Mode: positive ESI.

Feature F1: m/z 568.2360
107.1045: 2%; 138.0558: 19% [C7H8NO2+]; 168.0656: 18% [C8H10NO3+]; 186.0766: 43% [C8H12NO4+]; 187.0797: 4%; 201.1993: 2%; 276.1078: 100% [C11H18NO7+]; 277.1110: 13%; 442.6972: 3%; 485.3611: 13%; 486.3652: 4%
Interpretation: Ion formula C22H38N3O14+; adduct and structure open. Class: Organooxygen compounds. Elutes at 3.5 min.

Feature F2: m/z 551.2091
83.0932: 6%; 92.0407: 14%; 126.0553: 10% [C6H8NO2+]; 138.0551: 100% [C7H8NO2+]; 144.0655: 11% [C6H10NO3+]; 168.0659: 73% [C8H10NO3+]; 186.0764: 100% [C8H12NO4+]; 234.8699: 6%; 258.0785: 6% [C14H12NO4+]; 264.7035: 8%; 276.1078: 77% [C11H18NO7+]; 375.9723: 7%
Interpretation: Ion formula C22H35N2O14+; adduct and structure open. Elutes at 3.6 min.

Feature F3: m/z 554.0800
60.0604: 4%; 92.0480: 13%; 97.0290: 100% [C5H5O2+]; 154.0415: 5%; 178.7817: 6%; 273.0219: 6% [C5H9N2O11+]; 274.9710: 7% [C7H4N2O8P+]; 405.0109: 23% [C9H15N2O12P2+]
Interpretation: Likely formula C14H22N2O16P2 ([M+NH4]+, ion C14H26N3O16P2+). Class: Pyrimidine nucleotides. Elutes at 3.7 min.
Candidates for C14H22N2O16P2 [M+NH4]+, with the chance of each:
0.30 UDP-xylose, O=c1nc(O)ccn1C1OC(COP(=O)(O)OP(=O)(O)OC2OCC(O)C(O)C2O)C(O)C1O
0.07 O=c1ccn(C2OC(COP(=O)(O)OP(=O)(O)OC3OC(CO)C(O)C3O)C(O)C2O)c(=O)[nH]1
0.63 other

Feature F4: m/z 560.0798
52.0105: 2%; 92.0403: 5%; 97.0289: 11% [C5H5O2+]; 124.9768: 2%; 127.0396: 3%; 136.0621: 100% [C5H6N5+]; 145.0499: 3%; 163.0604: 3%; 201.8725: 3%; 348.0700: 29%; 390.2238: 3%; 426.9935: 5%; 428.0377: 4%; 550.4918: 3%
Interpretation: Adenosine 5'-diphosphoribose, Nc1ncnc2c1ncn2C1OC(COP(=O)(O)OP(=O)(O)OCC(O)C(O)C(O)C=O)C(O)C1O or a close isomer (C15H23N5O14P2, [M+H]+). Class: Purine nucleotides. Elutes at 3.9 min.
Candidates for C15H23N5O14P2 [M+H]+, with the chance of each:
0.13 Adenosine 5'-diphosphoribose, Nc1ncnc2c1ncn2C1OC(COP(=O)(O)OP(=O)(O)OCC2OC(O)C(O)C2O)C(O)C1O
0.87 other

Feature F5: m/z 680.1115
51.9924: 3%; 55.0226: 4%; 126.0555: 8% [C6H8NO2+]; 138.0552: 89% [C7H8NO2+]; 139.0582: 5%; 144.0659: 22% [C6H10NO3+]; 168.0656: 81% [C8H10NO3+]; 169.0686: 4%; 186.0765: 100% [C8H12NO4+]; 187.0790: 6%; 276.1077: 71%; 277.1123: 6%; 314.3778: 5%; 459.8108: 4%; 534.1375: 4% [C16H29N3O15P+]; 544.0242: 4%; 599.4946: 5%; 668.2800: 5%
Interpretation: Likely formula C20H31N3O19P2 ([M+H]+, ion C20H32N3O19P2+). Class: Pyrimidine nucleotides. Elutes at 4.7 min.
Candidates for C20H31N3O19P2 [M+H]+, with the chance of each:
0.46 UDP-N-acetylmuramic acid, CC(=O)NC1C(OP(=O)(O)OP(=O)(O)OCC2OC(n3ccc(=O)[nH]c3=O)C(O)C2O)OC(CO)C(O)C1OC(C)C(=O)O
0.07 CC(=O)NC1C(OP(=O)(O)OP(=O)(O)OCC2OC(n3ccc(=O)[nH]c3=O)C(O)C2O)OC(CO)C(O)C1OC(=O)CCO
0.47 other

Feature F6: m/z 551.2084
98.0606: 3%; 126.0553: 13% [C6H8NO2+]; 138.0551: 89% [C7H8NO2+]; 139.0588: 6%; 144.0656: 18% [C6H10NO3+]; 168.0657: 72% [C8H10NO3+]; 169.0691: 6%; 186.0762: 100% [C8H12NO4+]; 187.0797: 8%; 276.1078: 83% [C11H18NO7+]; 277.1112: 10%
Interpretation: Ion formula C22H35N2O14+; adduct and structure open. Elutes at 5.8 min.

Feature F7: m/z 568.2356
126.0551: 3%; 138.0550: 20% [C7H8NO2+]; 144.0655: 4%; 168.0656: 23% [C8H10NO3+]; 186.0762: 46% [C8H12NO4+]; 187.0797: 3%; 276.1077: 100% [C11H18NO7+]; 277.1108: 12%
Interpretation: Ion formula C22H38N3O14+; adduct and structure open. Elutes at 5.9 min.

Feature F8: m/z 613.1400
138.0552: 17% [C7H8NO2+]; 168.0658: 19% [C8H10NO3+]; 186.0765: 31%; 203.0004: 13% [C7H4FO6+]; 204.9977: 6%; 249.0058: 46%; 251.0025: 24%; 276.1081: 93%; 277.0011: 14%; 277.1115: 11%; 279.0008: 5%; 284.0248: 13%; 298.0896: 6%; 310.0405: 47%; 338.0307: 50%; 339.1164: 34%; 340.0294: 18%; 356.0457: 100%; 357.0493: 21%; 380.0477: 21%; 382.0608: 31%; 383.0663: 6%; 398.0567: 12%; 410.0579: 11%; 523.1046: 16%; 541.1114: 5%; 595.1262: 25% [C31H20FN4O8+ (loss of H2O)]; 596.1264: 13%
Interpretation: Formula only (level 4): C31H21FN4O9, [M+H]+. Elutes at 6.0 min.

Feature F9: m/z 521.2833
86.0971: 19% [C5H12N+]; 132.1022: 60% [C6H14NO2+]; 133.1060: 2%; 155.0820: 2%; 198.1124: 4%; 244.1184: 9% [C11H18NO5+]; 261.1447: 100% [C11H21N2O5+]; 262.1478: 14%; 485.3586: 5%
Interpretation: Ion formula C22H41N4O10+; adduct and structure open. Class: Carboxylic acids and derivatives. Elutes at 6.6 min.

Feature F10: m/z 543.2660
70.0661: 6% [C4H8N+]; 86.0968: 5% [C5H12N+]; 141.0548: 5% [C7H9O3+]; 152.0319: 19%; 154.0841: 19% [C6H13NNaO2+]; 223.8035: 4%; 265.1151: 4%; 283.1268: 100%; 284.1313: 9%; 354.0275: 4%
Interpretation: Ion formula C22H40N4NaO10+; adduct and structure open. Class: Carboxylic acids and derivatives. Elutes at 6.6 min.

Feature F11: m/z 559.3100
70.0660: 4% [C4H8N+]; 72.0816: 11% [C4H10N+]; 86.0972: 37% [C5H12N+]; 102.0555: 5% [C4H8NO2+]; 110.0718: 5% [C5H8N3+]; 129.1028: 6% [C6H13N2O+]; 143.1180: 50% [C7H15N2O+]; 171.1129: 100% [C8H15N2O2+]; 172.1166: 5%; 187.0712: 21%; 203.1387: 6%; 211.1813: 4% [C12H23N2O+]; 239.1758: 5% [C13H23N2O2+]; 254.1494: 23%; 272.1610: 13% [C12H22N3O4+]; 282.1447: 16%; 300.1556: 33%; 314.1345: 12%; 329.1821: 4%; 353.1805: 4%; 357.1770: 48% [C15H25N4O6+]; 358.1838: 3%; 368.2174: 6%; 371.1919: 10%; 389.2058: 4%; 425.2388: 4%; 442.2660: 22%; 470.2628: 5% [C21H36N5O7+ (loss of C3H7NO2)]
Interpretation: Likely formula C24H42N6O9 ([M+H]+, ion C24H43N6O9+). Elutes at 6.7 min.

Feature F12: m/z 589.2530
70.0658: 2%; 86.0972: 7% [C5H12N+]; 120.0811: 20% [C8H10N+]; 130.0498: 2%; 166.0865: 100% [C9H12NO2+]; 167.0896: 9%; 278.1027: 6% [C14H16NO5+]; 295.1288: 61% [C14H19N2O5+]; 296.1328: 6%
Interpretation: Ion formula C28H37N4O10+; adduct and structure open. Class: Carboxylic acids and derivatives. Elutes at 7.1 min.

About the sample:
Species: Nostoc punctiforme
Mass spectrometer: Q Exactive
Preparation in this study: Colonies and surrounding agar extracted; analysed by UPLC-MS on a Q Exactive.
Strain: ATCC 29133 (PCC 73102)
Genotype: wild type
Extract: colony and surrounding agar
Title: Nostoc punctiforme ATCC 29133
